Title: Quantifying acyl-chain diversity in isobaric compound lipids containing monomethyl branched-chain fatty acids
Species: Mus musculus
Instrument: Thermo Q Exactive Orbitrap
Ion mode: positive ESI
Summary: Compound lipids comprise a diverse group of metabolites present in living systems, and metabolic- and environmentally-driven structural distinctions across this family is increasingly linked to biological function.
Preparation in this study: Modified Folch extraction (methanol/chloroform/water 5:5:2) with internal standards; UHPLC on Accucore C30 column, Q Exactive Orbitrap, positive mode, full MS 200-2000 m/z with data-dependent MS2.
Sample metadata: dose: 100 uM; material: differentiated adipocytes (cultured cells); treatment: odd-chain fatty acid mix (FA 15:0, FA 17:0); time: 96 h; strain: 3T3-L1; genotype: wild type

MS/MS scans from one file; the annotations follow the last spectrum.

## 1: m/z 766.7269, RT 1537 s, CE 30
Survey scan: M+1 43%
High [30-100%]: m/z 85.1009 [C6H13+], 71.0854 [C5H11+], 57.0701 [C4H9+], 57.0336 [C3H5O+]
Mid [10-30%]: m/z 521.4521, 495.4764 [C32H63O3+], 97.1010 [C7H13+], 92.0113, 83.0854 [C6H11+]
Low [0-10%]: m/z 603.0058, 493.4592 [C32H61O3+], 337.2276, 135.1166 [C10H15+], 121.1011 [C9H13+], 111.1169 [C8H15+], 109.1005 [C8H13+], 102.1274, 99.1169 [C7H15+], 95.0856 [C7H11+], 81.0697 [C6H9+], 69.0695 [C5H9+], 62.9570
## 2: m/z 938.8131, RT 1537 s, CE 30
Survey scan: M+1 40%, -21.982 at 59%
High [30-100%]: m/z 651.5290, 639.5315 [C42H71O4+], 591.5294, 145.1010 [C11H13+], 135.1165 [C10H15+], 133.1010 [C10H13+], 131.0857 [C10H11+], 121.1010 [C9H13+], 119.0854 [C9H11+], 109.1009 [C8H13+], 107.0851 [C8H11+], 105.0698 [C8H9+], 97.1009 [C7H13+], 95.0853 [C7H11+], 93.0695 [C7H9+], 91.0540 [C7H7+], 85.1009 [C6H13+], 83.0853 [C6H11+], 81.0696 [C6H9+], 79.0539 [C6H7+], 69.0698 [C5H9+], 67.0539 [C5H7+]
## 3: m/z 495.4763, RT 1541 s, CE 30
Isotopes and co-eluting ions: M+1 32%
High [30-100%]: m/z 85.1010 [C6H13+], 71.0853 [C5H11+], 57.0700 [C4H9+], 57.0337 [C3H5O+]
Mid [10-30%]: m/z 109.1009 [C8H13+], 95.0852 [C7H11+], 81.0695 [C6H9+]
Low [0-10%]: m/z 493.3982, 241.2987, 211.2037, 123.1165 [C9H15+], 92.9638, 92.0109, 51.9761
## 4: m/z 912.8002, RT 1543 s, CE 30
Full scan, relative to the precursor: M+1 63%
High [30-100%]: m/z 639.5288, 625.5168 [C41H69O4+], 591.5346 [C38H71O4+], 565.5188 [C36H69O4+], 203.1790 [C15H23+], 201.1624 [C15H21+], 133.1011 [C10H13+], 131.0853 [C10H11+], 121.1006 [C9H13+], 119.0852 [C9H11+], 117.0696 [C9H9+], 109.1011 [C8H13+], 105.0697 [C8H9+], 97.1008 [C7H13+], 95.0853 [C7H11+], 91.0540 [C7H7+], 85.1010 [C6H13+], 83.0853 [C6H11+], 81.0699 [C6H9+], 71.0854 [C5H11+], 69.0698 [C5H9+], 67.0542 [C5H7+]
## 5: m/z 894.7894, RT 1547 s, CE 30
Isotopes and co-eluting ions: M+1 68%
High [30-100%]: m/z 549.5195, 102.1274 [C6H16N+], 85.1010 [C6H13+], 74.0963 [C4H12N+], 71.0853 [C5H11+], 69.0697 [C5H9+]
Mid [10-30%]: m/z 135.1164 [C10H15+], 121.1012 [C9H13+], 117.0697 [C9H9+], 109.1009 [C8H13+], 97.1010 [C7H13+], 95.0855 [C7H11+], 93.0695 [C7H9+], 88.1119 [C5H14N+], 83.0854 [C6H11+], 81.0696 [C6H9+], 79.0540 [C6H7+], 75.0997, 67.0540 [C5H7+]
Low [0-10%]: m/z 159.1165 [C12H15+], 131.0853 [C10H11+], 91.0540 [C7H7+]
## 6: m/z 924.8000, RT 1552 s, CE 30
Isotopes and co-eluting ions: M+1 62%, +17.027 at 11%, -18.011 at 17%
High [30-100%]: m/z 579.5334 [C37H71O4+], 109.1009 [C8H13+], 95.0852 [C7H11+], 85.1009 [C6H13+], 81.0696 [C6H9+], 71.0852 [C5H11+]
Mid [10-30%]: m/z 651.5301, 623.5027 [C41H67O4+], 293.2248 [C22H29+], 131.0851 [C10H11+], 123.1165 [C9H15+], 121.1010 [C9H13+], 117.0701 [C9H9+], 105.0694 [C8H9+], 102.1274, 97.1010 [C7H13+], 93.0696 [C7H9+], 91.0537 [C7H7+], 83.0854 [C6H11+], 79.0539 [C6H7+], 69.0697 [C5H9+], 67.0541 [C5H7+]
## 7: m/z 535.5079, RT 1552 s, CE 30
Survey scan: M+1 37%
High [30-100%]: m/z 85.1009 [C6H13+], 83.0854 [C6H11+], 71.0854 [C5H11+], 69.0698 [C5H9+], 57.0700 [C4H9+], 57.0336 [C3H5O+]
Mid [10-30%]: m/z 111.1168 [C8H15+], 109.1007 [C8H13+], 97.1009 [C7H13+], 95.0855 [C7H11+], 81.0695 [C6H9+], 55.0543 [C4H7+]
Low [0-10%]: m/z 135.1166 [C10H15+], 123.1164 [C9H15+], 121.1010 [C9H13+], 99.1168 [C7H15+], 67.0541 [C5H7+]
## 8: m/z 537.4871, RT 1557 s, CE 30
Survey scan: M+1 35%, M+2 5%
High [30-100%]: m/z 537.4883 [C34H65O4+ precursor], 109.1009 [C8H13+], 95.0854 [C7H11+], 85.1010 [C6H13+], 83.0854 [C6H11+], 81.0698 [C6H9+], 71.0854 [C5H11+], 57.0701 [C4H9+]
Mid [10-30%]: m/z 225.2203 [C15H29O+], 123.1162 [C9H15+], 97.1010 [C7H13+], 69.0698 [C5H9+], 67.0542 [C5H7+]
Low [0-10%]: m/z 239.2351, 137.1321 [C10H17+], 111.1170 [C8H15+], 99.1169 [C7H15+], 92.0115, 55.0543 [C4H7+]
## 9: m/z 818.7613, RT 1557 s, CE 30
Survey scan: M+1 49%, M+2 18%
High [30-100%]: m/z 575.5029 [C37H67O4+], 561.4850 [C36H65O4+], 547.4692 [C35H63O4+], 535.4726, 121.1008 [C9H13+], 95.0852 [C7H11+], 83.0853 [C6H11+], 81.0696 [C6H9+], 69.0697 [C5H9+]
Mid [10-30%]: m/z 549.4852 [C35H65O4+], 240.2679 [C16H34N+], 237.2211 [C16H29O+], 149.1331, 135.1160 [C10H15+], 123.1171 [C9H15+], 111.1164 [C8H15+], 109.1011 [C8H13+], 107.0856 [C8H11+], 97.1011 [C7H13+], 71.0853 [C5H11+], 67.0542 [C5H7+], 57.0700 [C4H9+]
## 10: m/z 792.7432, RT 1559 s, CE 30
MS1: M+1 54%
High [30-100%]: m/z 549.4871 [C35H65O4+], 535.4703 [C34H63O4+], 95.0852 [C7H11+], 81.0697 [C6H9+], 71.0855 [C5H11+], 57.0700 [C4H9+]
Mid [10-30%]: m/z 521.4537 [C33H61O4+], 509.4561 [C32H61O4+], 240.2685 [C16H34N+], 225.2204 [C15H29O+], 135.1163 [C10H15+], 123.1163 [C9H15+], 121.1007 [C9H13+], 111.1168 [C8H15+], 109.1006 [C8H13+], 97.1008 [C7H13+], 85.1009 [C6H13+], 83.0854 [C6H11+], 69.0698 [C5H9+], 67.0541 [C5H7+], 55.0543 [C4H7+]
Low [0-10%]: m/z 226.2525 [C15H32N+]
## 11: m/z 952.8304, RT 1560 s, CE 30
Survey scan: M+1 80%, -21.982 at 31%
High [30-100%]: m/z 653.5452, 651.5305, 605.5496 [C39H73O4+], 131.0854 [C10H11+], 121.1010 [C9H13+], 117.0697 [C9H9+], 109.1009 [C8H13+], 95.0853 [C7H11+], 83.0854 [C6H11+], 81.0695 [C6H9+], 79.0540 [C6H7+], 71.0853 [C5H11+], 69.0698 [C5H9+], 67.0541 [C5H7+]
Mid [10-30%]: m/z 201.1645, 135.1165 [C10H15+], 123.1160 [C9H15+], 107.0850 [C8H11+], 97.1010 [C7H13+], 93.0695 [C7H9+], 91.0540 [C7H7+], 85.1010 [C6H13+]
## 12: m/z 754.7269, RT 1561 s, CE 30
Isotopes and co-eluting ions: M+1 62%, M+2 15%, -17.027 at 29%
High [30-100%]: m/z 509.4960, 85.1010 [C6H13+], 71.0853 [C5H11+], 57.0699 [C4H9+], 57.0337 [C3H5O+]
Mid [10-30%]: m/z 495.4799, 109.1009 [C8H13+], 95.0852 [C7H11+], 81.0695 [C6H9+]
Low [0-10%]: m/z 730.9170, 533.4883, 481.4581, 370.0016, 264.9262, 211.2048 [C14H27O+], 120.1175, 99.1160 [C7H15+], 69.0697 [C5H9+]
## 13: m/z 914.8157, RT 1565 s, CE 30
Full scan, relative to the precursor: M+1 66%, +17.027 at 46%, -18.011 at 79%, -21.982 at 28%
High [30-100%]: m/z 627.5322 [C41H71O4+], 615.5374, 591.5349 [C38H71O4+], 577.5194 [C37H69O4+], 563.4984, 135.1167 [C10H15+], 121.1008 [C9H13+], 109.1008 [C8H13+], 107.0853 [C8H11+], 97.1008 [C7H13+], 95.0853 [C7H11+], 93.0697 [C7H9+], 83.0854 [C6H11+], 81.0695 [C6H9+], 79.0539 [C6H7+], 71.0853 [C5H11+], 69.0699 [C5H9+], 67.0542 [C5H7+]
Mid [10-30%]: m/z 641.5440, 613.5146, 123.1164 [C9H15+], 85.1010 [C6H13+]
## 14: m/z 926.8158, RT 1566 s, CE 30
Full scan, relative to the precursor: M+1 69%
High [30-100%]: m/z 625.5164 [C41H69O4+], 605.5500 [C39H73O4+], 579.5327 [C37H71O4+], 341.3041 [C21H41O3+], 203.1791 [C15H23+], 133.1008 [C10H13+], 131.0854 [C10H11+], 121.1006 [C9H13+], 119.0850 [C9H11+], 117.0698 [C9H9+], 109.1007 [C8H13+], 105.0693 [C8H9+], 97.1009 [C7H13+], 95.0853 [C7H11+], 93.0698 [C7H9+], 91.0537 [C7H7+], 85.1008 [C6H13+], 83.0853 [C6H11+], 81.0696 [C6H9+], 71.0853 [C5H11+], 69.0696 [C5H9+], 67.0542 [C5H7+]
## 15: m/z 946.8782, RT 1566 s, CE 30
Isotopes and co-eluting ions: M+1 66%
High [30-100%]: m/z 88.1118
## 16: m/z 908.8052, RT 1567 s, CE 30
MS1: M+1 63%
High [30-100%]: m/z 651.5313 [C43H71O4+], 563.5378 [C37H71O3+], 102.1274, 97.1010 [C7H13+], 95.0854 [C7H11+], 92.0106, 85.1009 [C6H13+], 83.0854 [C6H11+], 81.0695 [C6H9+], 71.0853 [C5H11+], 69.0698 [C5H9+]
Mid [10-30%]: m/z 626.5149, 625.5147, 135.1166 [C10H15+], 121.1008 [C9H13+], 111.1166 [C8H15+], 109.1010 [C8H13+], 93.0694 [C7H9+], 88.1118, 79.0539 [C6H7+], 74.0963, 67.0541 [C5H7+]
## 17: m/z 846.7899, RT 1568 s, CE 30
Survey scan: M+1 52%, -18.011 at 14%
High [30-100%]: m/z 577.5181 [C37H69O4+], 575.4993, 549.4872 [C35H65O4+], 95.0851 [C7H11+], 83.0855 [C6H11+], 81.0697 [C6H9+]
Mid [10-30%]: m/z 563.4975, 265.2516 [C18H33O+], 239.2366 [C16H31O+], 237.2206 [C16H29O+], 135.1167 [C10H15+], 121.1008 [C9H13+], 109.1009 [C8H13+], 97.1007 [C7H13+], 92.0084, 85.1009 [C6H13+], 71.0854 [C5H11+], 69.0699 [C5H9+], 67.0541 [C5H7+]
Low [0-10%]: m/z 149.1326 [C11H17+], 123.1168 [C9H15+], 111.1170 [C8H15+]
## 18: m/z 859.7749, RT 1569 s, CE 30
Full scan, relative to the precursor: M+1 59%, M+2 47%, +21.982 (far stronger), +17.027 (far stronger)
High [30-100%]: m/z 577.5167 [C37H69O4+], 135.1166 [C10H15+], 123.1165 [C9H15+], 109.1009 [C8H13+], 97.1009 [C7H13+], 95.0855 [C7H11+], 92.0127, 92.0077, 85.1010 [C6H13+], 83.0851 [C6H11+], 81.0698 [C6H9+], 71.0853 [C5H11+], 69.0697 [C5H9+], 67.0542 [C5H7+]
Mid [10-30%]: m/z 642.9634, 603.5372, 479.1497, 465.0755, 374.8521, 339.1255, 149.1326 [C11H17+], 121.1010 [C9H13+]
## 19: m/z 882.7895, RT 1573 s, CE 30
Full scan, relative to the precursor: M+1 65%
High [30-100%]: m/z 625.5187 [C41H69O4+], 537.5241 [C35H69O3+], 95.0852 [C7H11+], 85.1009 [C6H13+], 71.0853 [C5H11+]
Mid [10-30%]: m/z 131.0853 [C10H11+], 121.1009 [C9H13+], 119.0855 [C9H11+], 109.1010 [C8H13+], 107.0854 [C8H11+], 93.0695 [C7H9+], 83.0855 [C6H11+], 81.0696 [C6H9+], 79.0539 [C6H7+], 69.0698 [C5H9+], 67.0541 [C5H7+]
Low [0-10%]: m/z 600.5032, 599.4949, 578.5195, 105.0698 [C8H9+], 99.1165 [C7H15+], 91.0540 [C7H7+]
## 20: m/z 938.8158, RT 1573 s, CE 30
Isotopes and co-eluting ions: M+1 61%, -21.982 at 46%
High [30-100%]: m/z 593.5485 [C38H73O4+], 103.1308, 102.1274, 95.0852 [C7H11+], 85.1009 [C6H13+], 81.0696 [C6H9+], 74.0963, 71.0853 [C5H11+]
Mid [10-30%]: m/z 651.5303, 637.5122, 484.3113, 269.7629, 159.1172 [C12H15+], 131.0853 [C10H11+], 123.1170 [C9H15+], 121.1009 [C9H13+], 109.1009 [C8H13+], 97.1010 [C7H13+], 93.0698 [C7H9+], 91.0540 [C7H7+], 83.0854 [C6H11+], 67.0542 [C5H7+]
## 21: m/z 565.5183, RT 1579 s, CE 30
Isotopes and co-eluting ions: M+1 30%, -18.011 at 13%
High [30-100%]: m/z 565.5165 [C36H69O4+ precursor], 109.1009 [C8H13+], 95.0852 [C7H11+], 85.1010 [C6H13+], 83.0852 [C6H11+], 81.0695 [C6H9+], 71.0853 [C5H11+], 57.0700 [C4H9+]
Mid [10-30%]: m/z 282.2782, 123.1160 [C9H15+], 97.1009 [C7H13+], 92.0075, 69.0698 [C5H9+], 67.0541 [C5H7+], 55.0543 [C4H7+]
Low [0-10%]: m/z 327.8739, 310.3104, 253.2523 [C17H33O+], 239.2350, 137.1319 [C10H17+], 111.1164 [C8H15+]
## 22: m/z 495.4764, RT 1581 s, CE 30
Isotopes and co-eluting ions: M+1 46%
High [30-100%]: m/z 85.1010 [C6H13+], 71.0853 [C5H11+], 57.0700 [C4H9+], 57.0335 [C3H5O+]
Low [0-10%]: m/z 495.4767 [C32H63O3+ precursor], 161.9941, 137.0535, 64.9070
## 23: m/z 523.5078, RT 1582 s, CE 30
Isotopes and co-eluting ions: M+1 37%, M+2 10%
High [30-100%]: m/z 85.1010 [C6H13+], 71.0854 [C5H11+], 57.0699 [C4H9+], 57.0336 [C3H5O+]
Mid [10-30%]: m/z 95.0853 [C7H11+]
Low [0-10%]: m/z 109.1008 [C8H13+], 97.1009 [C7H13+], 83.0854 [C6H11+], 81.0695 [C6H9+], 69.0698 [C5H9+], 67.0540 [C5H7+]
## 24: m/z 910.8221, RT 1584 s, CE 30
High [30-100%]: m/z 102.1275
Mid [10-30%]: m/z 103.1308, 85.1009 [C6H13+], 71.0854 [C5H11+]
Low [0-10%]: m/z 563.5387 [C37H71O3+], 97.1008 [C7H13+], 95.0855 [C7H11+], 92.0091, 88.1116, 83.0854 [C6H11+], 81.0699 [C6H9+], 69.0696 [C5H9+], 67.0541 [C5H7+]
## 25: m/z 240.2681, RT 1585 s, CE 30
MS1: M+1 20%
High [30-100%]: m/z 240.2679 [C16H34N+ precursor]
Mid [10-30%]: m/z 83.0852 [C6H11+]
Low [0-10%]: m/z 151.1980, 118.9300, 111.1166 [C8H15+], 97.1009 [C7H13+], 92.0076, 85.1010 [C6H13+], 78.9590, 71.0854 [C5H11+], 71.0077, 69.0697 [C5H9+], 67.9092, 57.0700 [C4H9+], 55.0544 [C4H7+]

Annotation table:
1 (766.7269): Ion formula probably C48H96NO5+.
2 (938.8131): Level 3: TG 57:6 | C60H104O6 | [M+NH4]+. Sum composition; the individual chains are not resolved.
3 (495.4763): C32H63O3+ fits the precursor and fragments; [M+H]+ of C32H62O3. Structure not assigned.
4 (912.8002): Lipid: TG 55:5 (C58H102O6, [M+NH4]+). Only the total of carbons and double bonds is known.
5 (894.7894): Ion formula C58H104NO5+; adduct and structure open. This ion alone may not settle the call.
6 (924.8000): Ion formula C59H106NO6+; adduct and structure open. Class: Glycerolipids.
7 (535.5079): Precursor ion composition C35H67O3+; no structure assigned.
8 (537.4871): Ion formula C34H65O4+; adduct and structure open. Class: Glycerolipids.
9 (818.7613): Ion formula C52H100NO5+; adduct and structure open. This ion alone may not settle the call.
10 (792.7432): Ion formula C50H98NO5+; adduct and structure open. Class: Glycerolipids.
11 (952.8304): Level 3: TG 58:6 | C61H106O6 | [M+NH4]+. Sum composition; the individual chains are not resolved.
12 (754.7269): C47H96NO5+; most likely C47H92O5 as [M+NH4]+. No structure assigned. Class: Glycerolipids.
13 (914.8157): triacylglycerol; TG 55:4; C58H104O6; [M+NH4]+.
14 (926.8158): triacylglycerol; TG 56:5; C59H104O6; [M+NH4]+.
15 (946.8782): Ion formula C60H116NO6+; adduct and structure open. Class: Glycerolipids.
16 (908.8052): Ion formula C59H106NO5+; adduct and structure open. Class: Glycerolipids.
17 (846.7899): Ion formula C54H104NO5+; adduct and structure open. This ion alone may not settle the call.
18 (859.7749): C55H103O6+; most likely C55H102O6 as [M+H]+. No structure assigned. Class: Glycerolipids.
19 (882.7895): Ion formula probably C57H104NO5+.
20 (938.8158): Ion formula C60H108NO6+; adduct and structure open. Class: Glycerolipids.
21 (565.5183): Ion formula C36H69O4+; adduct and structure open. Class: Glycerolipids.
22 (495.4764): Level 4: C32H63O3+.
23 (523.5078): Ion formula probably C34H67O3+.
24 (910.8221): Ion formula C59H108NO5+; adduct and structure open. Class: Glycerolipids.
25 (240.2681): Ion formula C16H34N+; adduct and structure open.
